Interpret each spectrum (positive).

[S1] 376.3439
57.072 | 43;
71.087 | 35;
95.086 | 67 <C7H11+>;
109.101 | 53 <C8H13+>;
111.120 | 37;
123.114 | 34;
256.963 | 175;
267.270 | 315 <C18H35O+>;
274.975 | 55;
285.277 | 84 <C18H37O2+ (C3H9NO2 lost)>;
316.919 | 121;
317.017 | 33;
341.305 | 999 <C21H41O3+ (H2O + NH3 lost)>;
359.315 | 579 <C21H43O4+ (NH3 lost)>
Assignment: C21H46NO4+; most likely C21H42O4 as [M+NH4]+. No structure assigned. Retention 224 s.

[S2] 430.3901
71.087 | 10 <C5H11+>;
88.112 | 6 <C5H14N+>;
98.097 | 9 <C6H12N+>;
116.106 | 5 <C6H14NO+>;
156.137 | 35 <C9H18NO+>;
174.148 | 107 <C9H20NO2+>;
297.279 | 120 <C19H37O2+>;
311.294 | 51 <C20H39O2+>;
395.349 | 21 <C25H47O3+ (H2O + NH3 lost)>;
412.380 | 8 <C25H50NO3+ (H2O lost)>;
413.355 | 18;
430.388 | 999 <C25H52NO4+ precursor>
Assignment: C25H52NO4+; most likely C25H51NO4 as [M+H]+. No structure assigned. Retention 258 s.
Candidates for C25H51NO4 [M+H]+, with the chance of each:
  CCCCCCCCCCCCCCCC(=O)OC(C)CN(CC(C)O)CC(C)O (in silico) (0.17)
  not listed (0.83)

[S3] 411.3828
57.072 | 21;
67.057 | 81;
81.070 | 36 <C6H9+>;
109.101 | 659 <C8H13+>;
127.112 | 267 <C8H15O+>;
137.132 | 13;
267.269 | 40 <C18H35O+>;
393.231 | 30;
393.374 | 232 <C26H49O2+ (H2O lost)>;
411.383 | 999 <C26H51O3+ precursor>
Assignment: The ion is C26H51O3+. Likely class: Fatty Acyls. Retention 275 s.

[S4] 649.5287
125.000 | 12;
184.073 | 513 <C5H15NO4P+>;
643.293 | 106;
647.434 | 11;
649.528 | 999 <C35H74N2O6P+ precursor>
Assignment: sphingomyelin; SM 30:0;O2; C35H73N2O6P; [M+H]+. Retention 281 s.

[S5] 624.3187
223.052 | 20 <C13H7N2O2+>;
224.054 | 22;
280.118 | 21;
281.122 | 19;
336.180 | 23;
435.163 | 19 <C27H20FN4O+>;
436.163 | 20;
455.127 | 31;
456.131 | 30 <C22H15FN9O2+>;
511.192 | 83;
512.194 | 124 <C26H23FN9O2+>;
567.254 | 33;
568.258 | 113 <C30H31FN9O2+ (C4H8 lost)>;
624.321 | 999 <C34H39FN9O2+ precursor>
Assignment: The ion is best explained as C34H39FN9O2+. Retention 285 s.

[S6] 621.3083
213.163 | 7;
215.142 | 17 <C15H19O+>;
223.051 | 51;
243.173 | 7;
271.205 | 46 <C19H27O+>;
279.114 | 54;
297.125 | 9;
335.177 | 61;
397.060 | 16 <C17H19O7P2+>;
433.154 | 25 <C19H31O7P2+>;
453.123 | 77 <C21H27O7P2+>;
509.186 | 260 <C25H35O7P2+>;
565.248 | 172 <C29H43O7P2+ (C4H8 lost)>;
621.311 | 999 <C33H51O7P2+ precursor>
Assignment: C33H51O7P2+; most likely C33H50O7P2 as [M+H]+. No structure assigned. Retention 292 s.
Candidates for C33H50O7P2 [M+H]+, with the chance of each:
  CC(C)(C)c1ccc(OP2OCC3(CO2)COP(=O)(Oc2ccc(C(C)(C)C)cc2C(C)(C)C)OC3)c(C(C)(C)C)c1 (0.30)
  CC(C)(C)c1ccc(OP2(=O)OCC3(CO2)COP(=O)(c2ccc(C(C)(C)C)cc2C(C)(C)C)OC3)c(C(C)(C)C)c1 (in silico) (0.04)
  not listed (0.66)

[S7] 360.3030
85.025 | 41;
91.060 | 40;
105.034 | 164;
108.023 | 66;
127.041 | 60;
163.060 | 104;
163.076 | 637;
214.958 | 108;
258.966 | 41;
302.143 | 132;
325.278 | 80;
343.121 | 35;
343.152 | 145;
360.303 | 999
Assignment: Not annotated. Retention 305 s.

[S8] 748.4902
146.982 | 12 <C2H5NaO4P+>;
184.072 | 85;
311.259 | 5;
437.212 | 12;
496.337 | 9;
543.439 | 19;
565.421 | 216;
565.477 | 5;
689.414 | 136 <C37H63NaO8P+ (C3H9N lost)>;
689.458 | 10 <C40H66O7P+ (H6NNaO lost)>;
697.518 | 7;
746.154 | 6;
748.486 | 999 <C40H72NNaO8P+ precursor>
Assignment: C40H72NNaO8P+; most likely C40H72NO8P as [M+Na]+. No structure assigned. Retention 310 s.

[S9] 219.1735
98.975 | 122;
119.085 | 45 <C9H11+>;
121.100 | 36 <C9H13+ (C6H10O lost)>;
133.100 | 54 <C10H13+ (C5H10O lost)>;
145.100 | 39 <C11H13+ (C4H10O lost)>;
159.033 | 40;
161.096 | 24 <C11H13O+ (C4H10 lost)>;
161.130 | 34;
173.097 | 20;
175.151 | 19;
177.043 | 22;
187.111 | 24;
203.142 | 302 <C14H19O+ (CH4 lost)>;
219.174 | 999 <C15H23O+ precursor>
Assignment: The ion is C15H23O+. Retention 319 s.
Candidates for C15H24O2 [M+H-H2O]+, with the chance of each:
  3,5-Di-tert-butyl-4-hydroxybenzyl alcohol, CC(C)(C)c1cc(CO)cc(C(C)(C)C)c1O (0.30)
  not listed (0.70)

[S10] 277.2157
57.071 | 59 <C4H9+>;
98.975 | 27;
179.106 | 165 <C11H15O2+ (C7H14 lost)>;
235.168 | 999 <C15H23O2+ (C3H6 lost)>;
277.215 | 461 <C18H29O2+ precursor>
Assignment: C18H29O2+; most likely C18H28O2 as [M+H]+. No structure assigned. Retention 319 s.

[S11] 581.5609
280.262 | 57 <C18H34NO+>;
281.294 | 56 <C18H37N2+>;
282.275 | 159;
297.284 | 46;
299.306 | 55 <C18H39N2O+>;
307.311 | 94 <C20H39N2+>;
308.294 | 191 <C20H38NO+>;
309.325 | 63 <C20H41N2+>;
310.311 | 76 <C20H40NO+>;
325.319 | 85 <C20H41N2O+>;
563.295 | 49;
563.553 | 658 <C36H71N2O2+ (H2O lost)>;
564.425 | 37;
581.561 | 999 <C36H73N2O3+ precursor>
Assignment: C36H73N2O3+; most likely C36H72N2O3 as [M+H]+. No structure assigned. Retention 324 s.

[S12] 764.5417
184.073 | 157;
339.287 | 63 <C21H39O3+>;
575.503 | 999 <C37H67O4+>;
579.530 | 43;
623.502 | 242 <C34H72O7P+>;
623.565 | 20;
705.442 | 38;
747.519 | 87 <C40H76O10P+ (NH3 lost)>
Assignment: [M+NH4]+ of PG 34:2, C40H75O10P (rule-based lipid annotation). Retention 325 s.

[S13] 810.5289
339.289 | 103 <C21H39O3+>;
625.520 | 999;
810.530 | 630 <C44H77NO10P+ precursor>
Assignment: The ion is C44H77NO10P+. Retention 326 s.

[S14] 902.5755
337.272 | 25;
339.292 | 76;
603.538 | 29;
625.518 | 999;
885.553 | 166 <C47H82O13P+ (NH3 lost)>;
902.575 | 352 <C47H85NO13P+ precursor>
Assignment: Lipid: PI 38:5 (C47H81O13P, [M+NH4]+). Retention 326 s.

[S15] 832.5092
184.072 | 24;
207.998 | 91 <C3H8NNaO6P+>;
339.289 | 8;
540.476 | 11;
625.519 | 39;
647.501 | 106;
649.529 | 8;
674.446 | 8;
691.434 | 9;
745.475 | 34;
750.503 | 33;
773.508 | 6 <C43H75NaO8P+ (CHNO2 lost)>;
829.828 | 9;
832.510 | 999 <C44H76NNaO10P+ precursor>
Assignment: C44H76NNaO10P+; most likely C44H76NO10P as [M+Na]+. No structure assigned. Likely class: Glycerophospholipids. Retention 328 s.

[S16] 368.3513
70.065 | 16;
88.112 | 47 <C5H14N+>;
89.115 | 20;
95.085 | 14;
131.086 | 37 <C10H11+>;
133.102 | 28 <C10H13+>;
160.119 | 21;
213.161 | 24;
242.198 | 20;
282.316 | 482 <C19H40N+ (C4H6O2 lost)>;
308.330 | 71 <C21H42N+ (C2H4O2 lost)>;
326.342 | 200 <C21H44NO+ (C2H2O lost)>;
351.236 | 18;
368.352 | 999 <C23H46NO2+ precursor>
Assignment: The ion is C23H46NO2+. Retention 334 s.

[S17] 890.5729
327.288 | 68 <C20H39O3+>;
613.518 | 999 <C40H69O4+>;
873.548 | 180 <C46H82O13P+ (NH3 lost)>;
890.572 | 181 <C46H85NO13P+ precursor>
Assignment: phosphatidylinositol; PI 37:4; C46H81O13P; [M+NH4]+. Retention 336 s.

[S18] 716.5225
184.072 | 413 <C5H15NO4P+>;
185.075 | 15;
533.448 | 8;
657.432 | 11;
716.522 | 999 <C39H75NO8P+ precursor>
Assignment: The ion is C39H75NO8P+. Retention 340 s.

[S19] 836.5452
651.533 | 988;
695.506 | 140;
754.526 | 29;
807.513 | 56 <C45H76O10P+ (CH3N lost)>;
836.542 | 999 <C46H79NO10P+ precursor>
Assignment: phosphatidylserine; PS 40:6; C46H78NO10P; [M+H]+. Retention 341 s.

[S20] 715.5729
125.000 | 11;
184.073 | 469 <C5H15NO4P+>;
532.442 | 11;
574.490 | 13;
656.437 | 25;
656.492 | 10;
697.561 | 15;
713.288 | 13;
715.576 | 999 <C40H80N2O6P+ precursor>
Assignment: Fragments are those of a sphingomyelin. Mass fits SM 35:2;O2, C40H79N2O6P, as [M+H]+. Retention 343 s.

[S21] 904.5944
341.306 | 45 <C21H41O3+>;
627.536 | 999 <C41H71O4+>;
887.566 | 185 <C47H84O13P+ (NH3 lost)>;
904.592 | 174 <C47H87NO13P+ precursor>
Assignment: C47H87NO13P+; most likely C47H83O13P as [M+NH4]+. No structure assigned. Retention 351 s.

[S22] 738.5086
311.259 | 103 <C19H35O3+>;
597.489 | 999 <C39H65O4+>;
738.508 | 723 <C41H73NO8P+ precursor>
Assignment: The ion is C41H73NO8P+. Retention 352 s.

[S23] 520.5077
236.237 | 15;
252.269 | 57 <C17H34N+>;
256.265 | 15;
264.268 | 714 <C18H34N+>;
280.261 | 18;
282.279 | 91 <C18H36NO+>;
490.498 | 21;
502.498 | 122 <C34H64NO+ (H2O lost)>;
520.510 | 999 <C34H66NO2+ precursor>
Assignment: The ion is C34H66NO2+. Retention 355 s.

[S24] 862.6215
264.269 | 70 <C18H34N+>;
502.497 | 33;
520.510 | 242 <C34H66NO2+>;
538.520 | 43 <C34H68NO3+>;
603.537 | 52 <C39H71O4+>;
677.551 | 999 <C38H77O9+>;
844.615 | 235 <C46H86NO12+ (H2O lost)>;
862.622 | 269 <C46H88NO13+ precursor>
Assignment: C46H88NO13+; most likely C46H87NO13 as [M+H]+. No structure assigned. Likely class: Sphingolipids. Retention 356 s.

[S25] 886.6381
184.073 | 105 <C5H15NO4P+>;
367.143 | 10 <C22H24O3P+>;
677.559 | 9;
701.554 | 41 <C47H73O4+>;
703.578 | 189;
728.510 | 11;
730.539 | 6;
739.454 | 11;
804.557 | 8 <C46H79NO8P+ (C6H10 lost)>;
826.466 | 9;
826.516 | 17;
826.544 | 10;
883.728 | 6;
886.642 | 999 <C52H89NO8P+ precursor>
Assignment: PC 44:8, C52H88NO8P, [M+H]+; phosphatidylcholine by its class-specific fragments. Retention 356 s.

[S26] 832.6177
184.072 | 999 <C5H15NO4P+>;
185.076 | 51;
605.403 | 30;
647.495 | 39;
649.508 | 28;
745.473 | 140;
747.491 | 26;
773.494 | 23;
806.566 | 28;
829.938 | 21
Assignment: Level 4: C49H87NO7P+. Retention 362 s.

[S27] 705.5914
86.098 | 32;
125.000 | 71 <C2H6O4P+>;
184.073 | 999 <C5H15NO4P+>;
184.957 | 30;
687.581 | 23;
703.322 | 54;
705.591 | 764 <C39H82N2O6P+ precursor>
Assignment: sphingomyelin; SM 34:0;O2; C39H81N2O6P; [M+H]+. Retention 369 s.

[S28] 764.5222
337.274 | 44 <C21H37O3+>;
339.290 | 26;
579.535 | 192 <C37H71O4+>;
623.505 | 999 <C41H67O4+>;
764.528 | 825 <C43H75NO8P+ precursor>
Assignment: PE 38:6, C43H74NO8P, [M+H]+; phosphatidylethanolamine by its class-specific fragments. Retention 371 s.

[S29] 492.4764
224.237 | 52 <C15H30N+>;
236.237 | 592 <C16H30N+>;
252.268 | 27 <C17H34N+>;
254.248 | 83 <C16H32NO+>;
256.264 | 18;
264.269 | 306 <C18H34N+>;
282.279 | 40 <C18H36NO+>;
462.467 | 32 <C31H60NO+ (CH2O lost)>;
474.468 | 69 <C32H60NO+ (H2O lost)>;
475.296 | 21;
492.478 | 999 <C32H62NO2+ precursor>
Assignment: Fragments are those of a ceramide. Mass fits Cer 32:1;O2, C32H63NO3, as [M+H-H2O]+. Retention 372 s.

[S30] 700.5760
184.073 | 188;
185.076 | 35;
252.269 | 23;
264.269 | 313 <C18H34N+>;
282.281 | 43 <C18H36NO+>;
490.502 | 31 <C33H64NO+>;
502.498 | 75 <C34H64NO+>;
504.522 | 20;
517.516 | 28;
520.510 | 368 <C34H66NO2+>;
538.518 | 59 <C34H68NO3+>;
641.514 | 26;
682.564 | 670 <C40H76NO7+ (H2O lost)>;
700.581 | 999
Assignment: Fragments are those of a hexosylceramide. Mass fits HexCer 18:1;O2/16:0, C40H77NO8, as [M+H]+. Retention 373 s.

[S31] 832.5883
86.098 | 8;
125.000 | 19 <C2H6O4P+>;
184.073 | 339 <C5H15NO4P+>;
522.355 | 7;
829.901 | 32;
832.584 | 999 <C48H83NO8P+ precursor>
Assignment: phosphatidylcholine; PC 40:7; C48H82NO8P; [M+H]+. Retention 377 s.

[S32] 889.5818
184.074 | 32;
341.305 | 101 <C21H41O3+>;
583.324 | 20;
629.550 | 999 <C41H73O4+>;
889.580 | 144 <C47H86O13P+ precursor>
Assignment: C47H86O13P+; most likely C47H85O13P as [M+H]+. No structure assigned. Retention 377 s.

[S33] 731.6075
184.074 | 682 <C5H15NO4P+>;
731.607 | 999 <C41H84N2O6P+ precursor>
Assignment: The ion is C41H84N2O6P+. Retention 378 s.

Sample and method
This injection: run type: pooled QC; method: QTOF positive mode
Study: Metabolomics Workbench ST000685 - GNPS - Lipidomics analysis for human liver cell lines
